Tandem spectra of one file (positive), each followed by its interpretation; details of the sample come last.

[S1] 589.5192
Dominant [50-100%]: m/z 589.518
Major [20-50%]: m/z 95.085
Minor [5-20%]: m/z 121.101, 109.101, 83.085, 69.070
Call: Composition C38H69O4+; not identified further. Estimated probability 0.94. Retention time: 20.5 min.
Peak assignments: 589.518 = C38H69O4+ (precursor); 121.101 = C9H13+; 109.101 = C8H13+; 95.085 = C7H11+; 83.085 = C6H11+; 69.070 = C5H9+

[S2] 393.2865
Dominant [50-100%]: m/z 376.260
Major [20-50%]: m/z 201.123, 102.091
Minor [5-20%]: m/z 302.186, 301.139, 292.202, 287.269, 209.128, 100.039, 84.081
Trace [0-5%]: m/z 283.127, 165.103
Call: Tentative composition C21H37N4O3+. Estimated probability 0.73. Retention time: 10.3 min.
Peak assignments: 376.260 = C21H34N3O3+; 302.186 = C19H26O3+•; 292.202 = C16H26N3O2+; 209.128 = C11H17N2O2+; 201.123 = C9H17N2O3+; 102.091 = C5H12NO+; 100.039 = C4H6NO2+; 84.081 = C5H10N+

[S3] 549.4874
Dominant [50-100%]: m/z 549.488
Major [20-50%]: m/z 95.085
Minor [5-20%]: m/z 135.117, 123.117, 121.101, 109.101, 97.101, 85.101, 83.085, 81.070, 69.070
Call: Composition C35H65O4+; not identified further. Estimated probability 1.00. Retention time: 18.5 min.
Peak assignments: 549.488 = C35H65O4+ (precursor); 135.117 = C10H15+; 123.117 = C9H15+; 121.101 = C9H13+; 109.101 = C8H13+; 97.101 = C7H13+; 95.085 = C7H11+; 85.101 = C6H13+; 83.085 = C6H11+; 81.070 = C6H9+; 69.070 = C5H9+

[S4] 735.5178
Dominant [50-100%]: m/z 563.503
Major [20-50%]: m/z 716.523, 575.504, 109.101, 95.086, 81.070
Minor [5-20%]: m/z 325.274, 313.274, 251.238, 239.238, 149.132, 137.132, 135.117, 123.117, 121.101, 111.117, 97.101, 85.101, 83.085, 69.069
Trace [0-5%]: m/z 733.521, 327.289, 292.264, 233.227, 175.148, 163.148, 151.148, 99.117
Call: C39H76O10P+; most likely C39H75O10P as [M+H]+. No structure assigned. Likely class: Glycerophospholipids. Estimated probability 0.92. Retention time: 19.5 min.
Peak assignments: 575.504 = C37H67O4+; 563.503 = C36H67O4+; 325.274 = C20H37O3+; 313.274 = C19H37O3+; 251.238 = C17H31O+; 239.238 = C16H31O+; 149.132 = C11H17+; 137.132 = C10H17+; 135.117 = C10H15+; 123.117 = C9H15+; 121.101 = C9H13+; 111.117 = C8H15+; 109.101 = C8H13+; 97.101 = C7H13+; 95.086 = C7H11+; 85.101 = C6H13+; 83.085 = C6H11+; 81.070 = C6H9+; 69.069 = C5H9+

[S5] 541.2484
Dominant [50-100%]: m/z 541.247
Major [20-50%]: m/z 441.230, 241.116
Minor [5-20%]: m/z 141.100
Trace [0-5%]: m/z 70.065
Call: C22H38N4NaO10+; most likely C22H38N4O10 as [M+Na]+. No structure assigned. Likely class: Fatty Acyls. This ion alone may not settle the call. Estimated probability 0.90. Retention time: 5.5 min.
Peak assignments: 541.247 = C22H38N4NaO10+ (precursor); 441.230 = C18H34N4NaO7+; 241.116 = C9H18N2NaO4+; 141.100 = C5H14N2NaO+; 70.065 = C4H8N+

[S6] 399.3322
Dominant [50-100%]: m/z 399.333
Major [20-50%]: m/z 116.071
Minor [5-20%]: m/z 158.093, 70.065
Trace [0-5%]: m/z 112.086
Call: C21H43N4O3+; most likely C21H42N4O3 as [M+H]+. No structure assigned. Likely class: Carboxylic acids and derivatives. Estimated probability 0.96. Retention time: 12.1 min.
Peak assignments: 399.333 = C21H43N4O3+ (precursor); 158.093 = C6H12N3O2+; 116.071 = C5H10NO2+; 112.086 = C5H10N3+; 70.065 = C4H8N+

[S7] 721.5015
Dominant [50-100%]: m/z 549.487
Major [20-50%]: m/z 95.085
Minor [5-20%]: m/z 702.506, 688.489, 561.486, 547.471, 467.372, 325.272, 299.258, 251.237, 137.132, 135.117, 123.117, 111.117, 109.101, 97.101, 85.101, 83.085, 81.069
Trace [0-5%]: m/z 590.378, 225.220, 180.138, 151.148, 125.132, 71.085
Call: C38H74O10P+; most likely C38H73O10P as [M+H]+. No structure assigned. Estimated probability 0.97. Retention time: 18.5 min.
Peak assignments: 561.486 = C36H65O4+; 549.487 = C35H65O4+; 547.471 = C35H63O4+; 467.372 = C28H51O5+; 325.272 = C20H37O3+; 299.258 = C18H35O3+; 251.237 = C17H31O+; 137.132 = C10H17+; 135.117 = C10H15+; 123.117 = C9H15+; 111.117 = C8H15+; 109.101 = C8H13+; 97.101 = C7H13+; 95.085 = C7H11+; 85.101 = C6H13+; 83.085 = C6H11+; 81.069 = C6H9+; 71.085 = C5H11+

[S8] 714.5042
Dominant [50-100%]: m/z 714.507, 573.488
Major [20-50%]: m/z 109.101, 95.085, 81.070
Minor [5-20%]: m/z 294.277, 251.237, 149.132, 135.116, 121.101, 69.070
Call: [M+H]+ of PE 34:3, C39H72NO8P (rule-based lipid annotation). Retention time: 22.9 min.
Peak assignments: 714.507 = C39H73NO8P+ (precursor); 573.488 = C37H65O4+; 294.277 = C19H36NO+; 251.237 = C17H31O+; 149.132 = C11H17+; 135.116 = C10H15+; 121.101 = C9H13+; 109.101 = C8H13+; 95.085 = C7H11+; 81.070 = C6H9+; 69.070 = C5H9+

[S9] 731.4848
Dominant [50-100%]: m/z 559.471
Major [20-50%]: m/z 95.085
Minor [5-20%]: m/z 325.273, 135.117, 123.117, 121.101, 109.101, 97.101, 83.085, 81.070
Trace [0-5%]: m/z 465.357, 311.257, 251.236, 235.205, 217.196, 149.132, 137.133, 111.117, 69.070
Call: C39H72O10P+; most likely C39H71O10P as [M+H]+. No structure assigned. Estimated probability 0.97. Retention time: 16.2 min.
Peak assignments: 559.471 = C36H63O4+; 325.273 = C20H37O3+; 149.132 = C11H17+; 135.117 = C10H15+; 123.117 = C9H15+; 121.101 = C9H13+; 109.101 = C8H13+; 97.101 = C7H13+; 95.085 = C7H11+; 83.085 = C6H11+; 81.070 = C6H9+

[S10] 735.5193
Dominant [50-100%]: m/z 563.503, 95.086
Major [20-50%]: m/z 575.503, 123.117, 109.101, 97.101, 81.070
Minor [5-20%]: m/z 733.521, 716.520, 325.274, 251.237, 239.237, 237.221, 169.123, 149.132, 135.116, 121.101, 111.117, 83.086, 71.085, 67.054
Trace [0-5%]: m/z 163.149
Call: C39H76O10P+; most likely C39H75O10P as [M+H]+. No structure assigned. Estimated probability 0.93. Retention time: 20.1 min.
Peak assignments: 575.503 = C37H67O4+; 563.503 = C36H67O4+; 325.274 = C20H37O3+; 251.237 = C17H31O+; 239.237 = C16H31O+; 237.221 = C16H29O+; 169.123 = C10H17O2+; 149.132 = C11H17+; 135.116 = C10H15+; 123.117 = C9H15+; 121.101 = C9H13+; 111.117 = C8H15+; 109.101 = C8H13+; 97.101 = C7H13+; 95.086 = C7H11+; 83.086 = C6H11+; 81.070 = C6H9+; 71.085 = C5H11+; 67.054 = C5H7+

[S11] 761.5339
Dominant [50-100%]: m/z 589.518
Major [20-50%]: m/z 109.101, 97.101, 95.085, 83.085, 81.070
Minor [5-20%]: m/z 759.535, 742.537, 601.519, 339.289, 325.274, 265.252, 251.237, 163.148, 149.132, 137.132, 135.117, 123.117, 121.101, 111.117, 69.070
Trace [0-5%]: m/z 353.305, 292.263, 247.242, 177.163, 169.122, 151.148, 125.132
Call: C41H78O10P+; most likely C41H77O10P as [M+H]+. No structure assigned. Likely class: Glycerophospholipids. Estimated probability 0.97. Retention time: 19.9 min.
Peak assignments: 601.519 = C39H69O4+; 589.518 = C38H69O4+; 339.289 = C21H39O3+; 325.274 = C20H37O3+; 265.252 = C18H33O+; 251.237 = C17H31O+; 247.242 = C18H31+; 177.163 = C13H21+; 169.122 = C10H17O2+; 163.148 = C12H19+; 151.148 = C11H19+; 149.132 = C11H17+; 137.132 = C10H17+; 135.117 = C10H15+; 123.117 = C9H15+; 121.101 = C9H13+; 111.117 = C8H15+; 109.101 = C8H13+; 97.101 = C7H13+; 95.085 = C7H11+; 83.085 = C6H11+; 81.070 = C6H9+; 69.070 = C5H9+

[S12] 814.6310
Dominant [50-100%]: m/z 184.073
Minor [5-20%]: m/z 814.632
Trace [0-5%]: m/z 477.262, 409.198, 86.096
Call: C46H89NO8P+; most likely C46H88NO8P as [M+H]+. No structure assigned. Estimated probability 0.93. Retention time: 20.3 min.
Peak assignments: 814.632 = C46H89NO8P+ (precursor); 409.198 = C18H34O8P+; 184.073 = C5H15NO4P+

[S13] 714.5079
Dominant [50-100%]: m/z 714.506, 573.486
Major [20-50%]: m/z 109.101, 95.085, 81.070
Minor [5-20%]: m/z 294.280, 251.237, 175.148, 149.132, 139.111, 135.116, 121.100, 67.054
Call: Lipid: PE 34:3 (C39H72NO8P, [M+H]+). Retention time: 18.1 min.
Peak assignments: 714.506 = C39H73NO8P+ (precursor); 573.486 = C37H65O4+; 294.280 = C19H36NO+; 251.237 = C17H31O+; 175.148 = C13H19+; 149.132 = C11H17+; 139.111 = C9H15O+; 135.116 = C10H15+; 109.101 = C8H13+; 95.085 = C7H11+; 81.070 = C6H9+; 67.054 = C5H7+

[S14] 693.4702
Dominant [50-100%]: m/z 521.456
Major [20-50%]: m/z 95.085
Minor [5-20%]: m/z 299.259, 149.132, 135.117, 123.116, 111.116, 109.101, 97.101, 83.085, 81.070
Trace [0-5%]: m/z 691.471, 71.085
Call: C36H70O10P+; most likely C36H69O10P as [M+H]+. No structure assigned. Estimated probability 0.97. Retention time: 17.7 min.
Peak assignments: 521.456 = C33H61O4+; 299.259 = C18H35O3+; 149.132 = C11H17+; 135.117 = C10H15+; 123.116 = C9H15+; 111.116 = C8H15+; 109.101 = C8H13+; 97.101 = C7H13+; 95.085 = C7H11+; 83.085 = C6H11+; 81.070 = C6H9+; 71.085 = C5H11+

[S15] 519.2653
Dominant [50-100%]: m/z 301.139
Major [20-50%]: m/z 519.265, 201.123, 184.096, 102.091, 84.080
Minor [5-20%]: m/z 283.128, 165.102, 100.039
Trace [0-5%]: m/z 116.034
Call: C22H39N4O10+; most likely C22H38N4O10 as [M+H]+. No structure assigned. Estimated probability 0.95. Retention time: 5.5 min.
Peak assignments: 519.265 = C22H39N4O10+ (precursor); 301.139 = C13H21N2O6+; 283.128 = C13H19N2O5+; 201.123 = C9H17N2O3+; 184.096 = C9H14NO3+; 165.102 = C9H13N2O+; 116.034 = C4H6NO3+; 102.091 = C5H12NO+; 100.039 = C4H6NO2+; 84.080 = C5H10N+
Possible structures for C22H38N4O10 [M+H]+ (probability): O=C(O)CCC(=O)NCCCCCN(O)C(=O)CCC(=O)NCCCCCN(O)C(=O)CCC(=O)O (in silico) (0.22); not listed (0.78)

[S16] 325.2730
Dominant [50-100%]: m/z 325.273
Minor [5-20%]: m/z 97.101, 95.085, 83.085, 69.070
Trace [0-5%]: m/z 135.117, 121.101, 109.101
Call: Composition C20H37O3+; not identified further. Estimated probability 1.00. Retention time: 12.1 min.
Peak assignments: 325.273 = C20H37O3+ (precursor); 135.117 = C10H15+; 121.101 = C9H13+; 109.101 = C8H13+; 97.101 = C7H13+; 95.085 = C7H11+; 83.085 = C6H11+; 69.070 = C5H9+

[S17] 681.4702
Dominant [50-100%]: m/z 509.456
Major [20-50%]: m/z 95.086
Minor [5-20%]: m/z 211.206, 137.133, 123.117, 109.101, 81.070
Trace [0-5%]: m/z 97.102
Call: C35H70O10P+; most likely C35H69O10P as [M+H]+. No structure assigned. Estimated probability 0.99. Retention time: 17.8 min.
Peak assignments: 509.456 = C32H61O4+; 211.206 = C14H27O+; 137.133 = C10H17+; 123.117 = C9H15+; 109.101 = C8H13+; 97.102 = C7H13+; 95.086 = C7H11+; 81.070 = C6H9+

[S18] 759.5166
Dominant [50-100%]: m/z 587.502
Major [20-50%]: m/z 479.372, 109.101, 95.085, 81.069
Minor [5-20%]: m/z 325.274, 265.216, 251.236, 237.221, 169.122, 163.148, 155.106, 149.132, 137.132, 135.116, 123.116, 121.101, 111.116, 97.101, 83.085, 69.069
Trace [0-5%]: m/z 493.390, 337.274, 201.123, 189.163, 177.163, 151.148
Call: C41H76O10P+; most likely C41H75O10P as [M+H]+. No structure assigned. Likely class: Glycerophospholipids. Estimated probability 0.97. Retention time: 16.9 min.
Peak assignments: 587.502 = C38H67O4+; 493.390 = C30H53O5+; 479.372 = C29H51O5+; 325.274 = C20H37O3+; 265.216 = C17H29O2+; 251.236 = C17H31O+; 237.221 = C16H29O+; 169.122 = C10H17O2+; 163.148 = C12H19+; 155.106 = C9H15O2+; 149.132 = C11H17+; 137.132 = C10H17+; 135.116 = C10H15+; 123.116 = C9H15+; 121.101 = C9H13+; 111.116 = C8H15+; 109.101 = C8H13+; 97.101 = C7H13+; 95.085 = C7H11+; 83.085 = C6H11+; 81.069 = C6H9+; 69.069 = C5H9+

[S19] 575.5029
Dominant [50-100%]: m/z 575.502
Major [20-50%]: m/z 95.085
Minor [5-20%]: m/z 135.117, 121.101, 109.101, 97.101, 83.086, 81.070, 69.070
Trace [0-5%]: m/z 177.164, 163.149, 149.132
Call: Composition C37H67O4+; not identified further. Estimated probability 0.99. Retention time: 18.8 min.
Peak assignments: 575.502 = C37H67O4+ (precursor); 177.164 = C13H21+; 163.149 = C12H19+; 149.132 = C11H17+; 135.117 = C10H15+; 121.101 = C9H13+; 109.101 = C8H13+; 97.101 = C7H13+; 95.085 = C7H11+; 83.086 = C6H11+; 81.070 = C6H9+; 69.070 = C5H9+

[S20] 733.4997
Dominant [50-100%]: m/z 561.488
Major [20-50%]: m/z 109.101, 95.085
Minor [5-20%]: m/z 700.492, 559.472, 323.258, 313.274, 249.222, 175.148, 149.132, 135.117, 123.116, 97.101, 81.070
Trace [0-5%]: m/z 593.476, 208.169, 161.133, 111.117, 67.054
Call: C39H74O10P+; most likely C39H73O10P as [M+H]+. No structure assigned. Likely class: Glycerophospholipids. Estimated probability 0.97. Retention time: 17.0 min.
Peak assignments: 561.488 = C36H65O4+; 559.472 = C36H63O4+; 323.258 = C20H35O3+; 313.274 = C19H37O3+; 249.222 = C17H29O+; 175.148 = C13H19+; 149.132 = C11H17+; 135.117 = C10H15+; 123.116 = C9H15+; 109.101 = C8H13+; 97.101 = C7H13+; 95.085 = C7H11+; 81.070 = C6H9+; 67.054 = C5H7+

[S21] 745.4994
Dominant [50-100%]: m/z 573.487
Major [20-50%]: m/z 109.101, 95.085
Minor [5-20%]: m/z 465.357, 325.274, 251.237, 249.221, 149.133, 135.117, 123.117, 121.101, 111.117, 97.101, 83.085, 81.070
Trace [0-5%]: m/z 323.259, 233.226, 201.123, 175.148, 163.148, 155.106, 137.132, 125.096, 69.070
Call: C40H74O10P+; most likely C40H73O10P as [M+H]+. No structure assigned. Likely class: Glycerophospholipids. Estimated probability 0.96. Retention time: 16.5 min.
Peak assignments: 573.487 = C37H65O4+; 465.357 = C28H49O5+; 325.274 = C20H37O3+; 323.259 = C20H35O3+; 251.237 = C17H31O+; 249.221 = C17H29O+; 149.133 = C11H17+; 137.132 = C10H17+; 135.117 = C10H15+; 123.117 = C9H15+; 121.101 = C9H13+; 111.117 = C8H15+; 109.101 = C8H13+; 97.101 = C7H13+; 95.085 = C7H11+; 83.085 = C6H11+; 81.070 = C6H9+; 69.070 = C5H9+

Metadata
Organism: Pleionea
Mass spectrometer: impact II
Strain: CnH1-48
Extract: Lyophilized
Medium: agar
Project: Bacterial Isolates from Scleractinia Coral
